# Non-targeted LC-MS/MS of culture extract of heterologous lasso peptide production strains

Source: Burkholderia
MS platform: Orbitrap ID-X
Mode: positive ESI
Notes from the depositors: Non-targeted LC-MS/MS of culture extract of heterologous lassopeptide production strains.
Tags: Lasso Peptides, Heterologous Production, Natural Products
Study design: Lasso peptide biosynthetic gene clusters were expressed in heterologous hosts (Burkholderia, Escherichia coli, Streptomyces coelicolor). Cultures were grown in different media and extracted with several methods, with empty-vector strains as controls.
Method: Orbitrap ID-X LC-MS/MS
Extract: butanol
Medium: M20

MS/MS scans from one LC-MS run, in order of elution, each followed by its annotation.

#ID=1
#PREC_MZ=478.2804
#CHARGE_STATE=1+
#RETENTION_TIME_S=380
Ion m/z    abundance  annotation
70.0647    23         C4H8N+
74.0595    86         C3H8NO+
95.0486    16         C6H7O+
98.0595    78         C5H8NO+
99.0435    19         C5H7O2+
110.0958   28         C7H12N+
128.1063   100        C7H14NO+
133.1004   20         C10H13+
141.0539   33         C7H9O3+
145.1004   18         C11H13+
154.0855   19         C8H12NO2+
157.1004   16         C12H13+
362.2310   32         C21H32NO4+
460.2675   36         C26H38NO6+ loss of H2O
Ion formula C26H40NO7+; adduct and structure open. Confidence 1.00.

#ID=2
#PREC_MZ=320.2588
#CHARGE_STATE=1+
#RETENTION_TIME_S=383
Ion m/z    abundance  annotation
91.0541    100        C7H7+
228.1961   26         C13H26NO2+ loss of C7H8
320.2588   26         C20H34NO2+ precursor
Ion C20H34NO2+, likely [M]+ of C20H34NO2; structure open. Class: Benzene and substituted derivatives. Confidence 0.94.
Candidates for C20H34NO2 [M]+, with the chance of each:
  C[N+](C)(CCCCCCCCCCC(=O)O)Cc1ccccc1 (in silico) 0.17
  other 0.83

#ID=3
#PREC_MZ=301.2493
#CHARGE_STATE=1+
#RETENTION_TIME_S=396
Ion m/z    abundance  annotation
57.0702    5          C4H9+
67.0545    2          C5H7+
71.0859    4          C5H11+
81.0703    3          C6H9+
84.0812    100        C5H10N+
95.0861    4          C7H11+
129.1031   46         C6H13N2O+
130.0872   36         C6H12NO2+
147.1139   14
301.2522   3          C16H33N2O3+ precursor
[M+H]+ of Lys-C10:0 (C16H32N2O3); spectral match. CCCCCCCCCC(=O)NC(CCCCN)C(=O)O The isomer C10:0 N-Acyl Lysine (CCCCCCCCCC(=O)NCCCCC(N)C(=O)O) fits about as well.

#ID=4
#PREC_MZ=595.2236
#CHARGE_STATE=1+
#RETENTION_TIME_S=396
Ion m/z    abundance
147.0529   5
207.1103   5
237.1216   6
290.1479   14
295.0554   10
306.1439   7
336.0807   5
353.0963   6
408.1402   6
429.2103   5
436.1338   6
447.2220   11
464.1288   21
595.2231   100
Unknown.

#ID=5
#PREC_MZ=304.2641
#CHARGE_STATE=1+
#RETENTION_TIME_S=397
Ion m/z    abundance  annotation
58.0650    35         C3H8N+
91.0541    100        C7H7+
208.8832   3
212.2016   26         C13H26NO+ loss of C7H8
304.2649   23         C20H34NO+ precursor
Ion C20H34NO+, likely [M]+ of C20H34NO; structure open. Class: Benzene and substituted derivatives. Confidence 0.95.
Candidates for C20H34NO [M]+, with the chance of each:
  CC(=O)CCCCCCCCC[N+](C)(C)Cc1ccccc1 (in silico) 0.22
  other 0.78

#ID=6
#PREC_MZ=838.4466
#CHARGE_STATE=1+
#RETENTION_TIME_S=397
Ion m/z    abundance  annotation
155.0813   12         C7H11N2O2+
183.1490   24         C10H19N2O+
185.0920   16         C8H13N2O3+
195.0760   8          C9H11N2O3+
213.0875   6
252.1345   9          C12H18N3O3+
310.1397   9
337.2238   30
365.2188   16
429.2147   30
457.2085   25
577.2971   15
793.4240   39         C40H57N8O9+ loss of CH3NO
821.4186   100        C41H57N8O10+ loss of NH3
Ion C41H60N9O10+, likely [M+NH4]+ of C41H56N8O10; structure open. Confidence 0.90.

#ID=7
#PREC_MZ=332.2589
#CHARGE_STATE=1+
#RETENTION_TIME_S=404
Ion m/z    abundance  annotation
66.9360    4
70.0650    11         C4H8N+
81.0698    6          C6H9+
91.0541    100        C7H7+
95.0854    7          C7H11+
115.0866   14
116.0898   10
206.0182   4
240.1970   19         C14H26NO2+ loss of C7H8
250.2511   7
268.2647   20
332.2603   19         C21H34NO2+ precursor
Ion formula C21H34NO2+; adduct and structure open. Class: Benzene and substituted derivatives. Confidence 1.00.

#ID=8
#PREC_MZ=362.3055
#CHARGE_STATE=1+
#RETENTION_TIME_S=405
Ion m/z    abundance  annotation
69.0697    7          C5H9+
81.0700    7          C6H9+
91.0541    100        C7H7+
220.1093   9
238.2547   7
240.0413   6
254.2492   11
256.2629   7          C16H34NO+
272.2605   9
334.2989   7
Ion formula C23H40NO2+; adduct and structure open. Confidence 0.99.
Candidates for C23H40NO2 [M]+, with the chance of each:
  C[N+](C)(CCCCCCCCCCCCCC(=O)O)Cc1ccccc1 0.25
  other 0.75

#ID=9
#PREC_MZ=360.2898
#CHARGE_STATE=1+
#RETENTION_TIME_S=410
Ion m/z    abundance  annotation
91.0542    100        C7H7+
116.0704   2
141.1805   2
152.9253   2
268.2280   25         C16H30NO2+ loss of C7H8
286.1396   3
360.2912   30         C23H38NO2+ precursor
Ion formula C23H38NO2+; adduct and structure open. Confidence 0.99.
Candidates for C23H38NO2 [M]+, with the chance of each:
  benzyl-dimethyl-(11-prop-2-enoyloxyundecyl)azanium, C=CC(=O)OCCCCCCCCCCC[N+](C)(C)Cc1ccccc1 0.30
  other 0.70

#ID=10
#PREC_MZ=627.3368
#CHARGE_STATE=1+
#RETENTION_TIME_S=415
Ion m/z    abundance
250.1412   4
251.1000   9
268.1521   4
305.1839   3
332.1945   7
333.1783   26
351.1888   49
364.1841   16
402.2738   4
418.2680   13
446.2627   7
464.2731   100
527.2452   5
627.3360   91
Unknown.

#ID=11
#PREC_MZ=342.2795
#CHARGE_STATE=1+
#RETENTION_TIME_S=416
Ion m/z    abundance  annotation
66.8845    3
72.0636    3
72.9580    3
91.0542    100        C7H7+
145.9269   3
162.8772   3
177.8920   3
250.2176   19         C16H28NO+ loss of C7H8
283.7834   3
287.8480   3
321.6906   3
342.2805   22         C23H36NO+ precursor
Ion formula C23H36NO+; adduct and structure open. Confidence 0.94.
Candidates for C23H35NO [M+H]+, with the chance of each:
  1-(8-benzyl-8-azabicyclo[3.2.1]octan-3-yl)nonan-1-one, CCCCCCCCC(=O)C1CC2CCC(C1)N2Cc1ccccc1 0.20
  1-(9-benzyl-9-azabicyclo[3.3.1]nonan-3-yl)octan-1-one, CCCCCCCC(=O)C1CC2CCCC(C1)N2Cc1ccccc1 0.12
  other 0.68

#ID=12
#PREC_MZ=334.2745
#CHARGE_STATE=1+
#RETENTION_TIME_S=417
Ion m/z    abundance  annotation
91.0543    100        C7H7+
242.2117   24         C14H28NO2+ loss of C7H8
334.2741   26         C21H36NO2+ precursor
Ion C21H36NO2+, likely [M]+ of C21H36NO2; structure open. Confidence 0.94.
Candidates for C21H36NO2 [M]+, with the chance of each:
  C[N+](C)(CCCCCCCCCCCC(=O)O)Cc1ccccc1 (in silico) 0.23
  other 0.77

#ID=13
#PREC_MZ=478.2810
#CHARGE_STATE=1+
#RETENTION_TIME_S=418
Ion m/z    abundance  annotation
74.0600    79         C3H8NO+
98.0600    49         C5H8NO+
110.0964   29         C7H12N+
128.1069   100        C7H14NO+
145.1012   19         C11H13+
154.0862   21         C8H12NO2+
157.1012   14         C12H13+
159.1168   28         C12H15+
180.1384   14         C11H18NO+
185.1326   15         C14H17+
220.1699   16         C14H22NO+
318.2064   57         C19H28NO3+
380.2435   21         C21H34NO5+ loss of C5H6O2
460.2686   32         C26H38NO6+ loss of H2O
Ion C26H40NO7+, likely [M+H]+ of C26H39NO7; structure open. Confidence 0.71.

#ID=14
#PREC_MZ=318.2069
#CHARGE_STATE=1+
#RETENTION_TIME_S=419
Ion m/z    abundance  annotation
81.0698    16         C6H9+
93.0697    15         C7H9+
95.0494    13         C6H7O+
95.0856    12         C7H11+
98.0599    100        C5H8NO+
105.0698   16         C8H9+
107.0855   15         C8H11+
119.0851   13         C9H11+
121.1010   15         C9H13+
133.1015   15         C10H13+
145.1013   27         C11H13+
154.0864   17         C8H12NO2+
159.1171   19         C12H15+
318.2083   17         C19H28NO3+ precursor
Ion formula C19H28NO3+; adduct and structure open. Confidence 0.99.

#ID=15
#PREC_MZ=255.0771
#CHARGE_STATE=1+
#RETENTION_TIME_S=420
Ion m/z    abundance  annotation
154.0652   5          C11H8N+
181.0761   43         C12H9N2+ loss of C2H2O3
182.0602   3
209.0711   8          C13H9N2O+ loss of CH2O2
227.0815   100        C13H11N2O2+ loss of CO
255.0765   25         C14H11N2O3+ precursor
Ion C14H11N2O3+, likely [M+H]+ of C14H10N2O3; structure open. Confidence 1.00.
Candidates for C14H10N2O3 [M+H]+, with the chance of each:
  9H-Pyrido(3,4-b)indole-3-carboxylic acid, 1-acetyl-, CC(=O)c1nc(C(=O)O)cc2c1[nH]c1ccccc12 0.15
  O=C(O)c1cc2c([nH]c3ccccc32)c(C=CO)n1 (in silico) 0.05
  5-methyl-4-oxo-1H-1,10-phenanthroline-2-carboxylic acid, Cc1cc2cccnc2c2[nH]c(C(=O)O)cc(=O)c12 0.03
  other 0.77

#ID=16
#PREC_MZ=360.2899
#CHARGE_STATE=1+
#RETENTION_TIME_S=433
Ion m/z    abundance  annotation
71.0492    7          C4H7O+
78.0891    4
81.0700    10         C6H9+
84.0264    5
91.0542    100        C7H7+
95.0855    12         C7H11+
112.0196   5
225.1861   16         C14H25O2+
254.2718   6
268.2278   32         C16H30NO2+ loss of C7H8
350.3743   7
360.2907   39         C23H38NO2+ precursor
Ion formula C23H38NO2+; adduct and structure open. Class: Benzene and substituted derivatives. Confidence 1.00.

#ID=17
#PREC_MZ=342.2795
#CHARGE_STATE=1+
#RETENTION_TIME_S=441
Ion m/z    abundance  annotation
69.0698    3
72.0443    4
72.0806    19         C4H10N+
74.0599    4          C3H8NO+
91.0540    100        C7H7+
107.0852   4          C8H11+
109.1008   5          C8H13+
113.1074   8
114.0912   51         C6H12NO+
131.1178   30
207.1749   26         C14H23O+
212.2379   25         C14H30N+
250.2174   55         C16H28NO+ loss of C7H8
342.2801   51         C23H36NO+ precursor
Ion formula C23H36NO+; adduct and structure open. Confidence 1.00.

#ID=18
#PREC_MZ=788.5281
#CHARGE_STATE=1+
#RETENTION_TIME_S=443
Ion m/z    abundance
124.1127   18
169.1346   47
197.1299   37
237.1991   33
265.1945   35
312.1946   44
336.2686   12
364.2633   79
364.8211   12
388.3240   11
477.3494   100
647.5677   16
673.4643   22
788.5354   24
Unknown.

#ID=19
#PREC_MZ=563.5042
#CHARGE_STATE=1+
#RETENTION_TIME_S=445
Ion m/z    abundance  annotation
81.0698    73         C6H9+
83.0854    45         C6H11+
85.1012    11         C6H13+
93.0698    14         C7H9+
95.0854    100        C7H11+
97.1011    34         C7H13+
109.1012   43         C8H13+
121.1010   18         C9H13+
123.1168   19         C9H15+
124.1124   16
135.1171   30         C10H15+
233.2274   14         C17H29+
251.2375   17         C17H31O+
563.5063   98         C36H67O4+ precursor
Ion C36H67O4+, likely [M+H-H2O]+ of C36H68O5; structure open. Class: Glycerolipids. Confidence 0.91.

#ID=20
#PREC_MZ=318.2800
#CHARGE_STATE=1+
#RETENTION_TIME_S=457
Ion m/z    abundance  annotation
58.0651    36         C3H8N+
91.0542    100        C7H7+
98.0601    5          C5H8NO+
119.9110   2
176.9291   2
226.2175   25         C14H28NO+ loss of C7H8
318.2809   26         C21H36NO+ precursor
Ion formula C21H36NO+; adduct and structure open. Class: Benzene and substituted derivatives. Confidence 1.00.

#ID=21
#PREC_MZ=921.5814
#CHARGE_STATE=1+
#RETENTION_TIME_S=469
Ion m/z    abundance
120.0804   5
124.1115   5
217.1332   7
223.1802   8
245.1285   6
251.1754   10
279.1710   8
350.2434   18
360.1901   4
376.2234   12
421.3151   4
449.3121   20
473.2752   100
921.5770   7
No confident match or formula.

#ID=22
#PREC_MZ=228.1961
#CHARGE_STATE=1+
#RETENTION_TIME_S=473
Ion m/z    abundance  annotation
55.0542    61         C4H7+
57.0699    22         C4H9+
67.0542    58         C5H7+
69.0699    20         C5H9+
81.0699    67         C6H9+
83.0854    26         C6H11+
84.0807    13         C5H10N+
86.0603    9          C4H8NO+
86.0964    8          C5H12N+
91.0543    8          C7H7+
93.0699    16         C7H9+
95.0855    100        C7H11+
97.1014    15         C7H13+
109.1012   33         C8H13+
Ion formula C13H26NO2+; adduct and structure open. Confidence 1.00.
Candidates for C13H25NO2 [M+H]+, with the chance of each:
  13-aminotridec-8-enoic acid, NCCCCC=CCCCCCCC(=O)O 0.23
  12-oxotridecanamide, CC(=O)CCCCCCCCCCC(N)=O 0.17
  other 0.60

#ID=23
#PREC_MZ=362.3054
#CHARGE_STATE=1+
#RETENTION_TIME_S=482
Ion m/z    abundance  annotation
67.0544    3
71.0495    6          C4H7O+
81.0703    4
91.0547    100        C7H7+
95.0859    4
97.0653    56         C6H9O+
107.0497   5          C7H7O+
109.1020   5          C8H13+
121.1020   5          C9H13+
136.1128   9          C9H14N+
209.1916   32
227.2022   9
270.2450   24
362.3086   40         C23H40NO2+ precursor
Ion formula C23H40NO2+; adduct and structure open. Class: Benzene and substituted derivatives. Confidence 1.00.

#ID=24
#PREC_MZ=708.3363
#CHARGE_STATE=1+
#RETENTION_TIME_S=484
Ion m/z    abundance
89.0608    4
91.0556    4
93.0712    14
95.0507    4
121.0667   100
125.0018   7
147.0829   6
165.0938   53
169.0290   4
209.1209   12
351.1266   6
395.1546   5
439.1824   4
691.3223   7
Unassigned.

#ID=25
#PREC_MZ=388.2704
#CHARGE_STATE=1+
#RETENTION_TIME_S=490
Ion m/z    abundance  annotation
69.0697    4
71.0491    3
84.0443    9          C4H6NO+
96.0443    33         C5H6NO+
97.0284    3
98.0599    6          C5H8NO+
99.0440    3
109.0284   5          C6H5O2+
126.0550   32         C6H8NO2+
127.0390   2
144.0656   100        C6H10NO3+
162.0764   3
304.2283   4
322.2389   10         C19H32NO3+ loss of CH6O3
Ion formula C20H38NO6+; adduct and structure open. Confidence 0.96.

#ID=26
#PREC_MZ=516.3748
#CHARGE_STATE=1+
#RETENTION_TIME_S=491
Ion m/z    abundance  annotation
73.0652    6          C4H9O+
85.1016    30         C6H13+
87.0446    6          C4H7O2+
89.0602    100        C4H9O2+
117.0919   7          C6H13O2+
129.1284   4
133.0869   41         C6H13O3+
173.1551   7
177.1137   9
217.1822   3
415.2597   2
499.3519   4
Ion C24H54NO10+, likely [M+NH4]+ of C24H50O10; structure open. Class: Organooxygen compounds. Confidence 0.98.
Candidates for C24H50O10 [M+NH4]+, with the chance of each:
  CCCCCCOCCOCCOCCOCCOCCOCCOCCOCCOCCO 0.47
  CCC(C)CCOCCOCCOCCOCCOCCOCCOCCOCCOCCO (in silico) 0.03
  other 0.50

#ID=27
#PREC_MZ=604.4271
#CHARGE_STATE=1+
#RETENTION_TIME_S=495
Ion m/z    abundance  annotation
85.1011    18         C6H13+
87.0436    12         C4H7O2+
89.0595    100        C4H9O2+
117.0910   8          C6H13O2+
131.0699   6          C6H11O3+
133.0860   44         C6H13O3+
173.1550   6
177.1130   9          C8H17O4+
250.1102   5
Ion C28H62NO12+, likely [M+NH4]+ of C28H58O12; structure open. Class: Organooxygen compounds. Confidence 0.98.
Candidates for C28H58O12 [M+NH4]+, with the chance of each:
  CCCCCCOCCOCCOCCOCCOCCOCCOCCOCCOCCOCCOCCO 0.49
  CCC(C)CCOCCOCCOCCOCCOCCOCCOCCOCCOCCOCCOCCO (in silico) 0.04
  other 0.47

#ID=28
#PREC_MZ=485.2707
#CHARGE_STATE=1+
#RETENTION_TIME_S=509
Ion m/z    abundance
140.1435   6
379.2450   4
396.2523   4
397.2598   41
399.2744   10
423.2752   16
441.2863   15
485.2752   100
Unknown.

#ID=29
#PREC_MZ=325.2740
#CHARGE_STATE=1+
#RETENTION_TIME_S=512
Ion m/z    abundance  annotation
67.0539    45         C5H7+
69.0696    100        C5H9+
79.0539    21         C6H7+
81.0695    65         C6H9+
83.0852    60         C6H11+
93.0695    31         C7H9+
95.0852    63         C7H11+
97.1008    35         C7H13+
107.0852   22         C8H11+
109.1008   27         C8H13+
121.1009   33         C9H13+
135.1165   28         C10H15+
149.1322   15         C11H17+
325.2740   31         C20H37O3+ precursor
Ion formula C20H37O3+; adduct and structure open. Class: Glycerolipids. Confidence 1.00.

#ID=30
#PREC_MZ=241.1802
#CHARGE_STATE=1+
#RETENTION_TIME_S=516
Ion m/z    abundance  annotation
55.0546    5          C4H7+
57.0702    100        C4H9+
67.0546    12         C5H7+
79.0547    14         C6H7+
81.0704    5          C6H9+
93.0705    9          C7H9+
95.0862    6          C7H11+
97.0655    4
107.0863   5          C8H11+
109.1020   10         C8H13+
121.1021   7          C9H13+
127.1128   5          C8H15O+
177.1655   3
195.1763   3
Ion C14H25O3+, likely [M+H]+ of C14H24O3; structure open. Confidence 0.75.
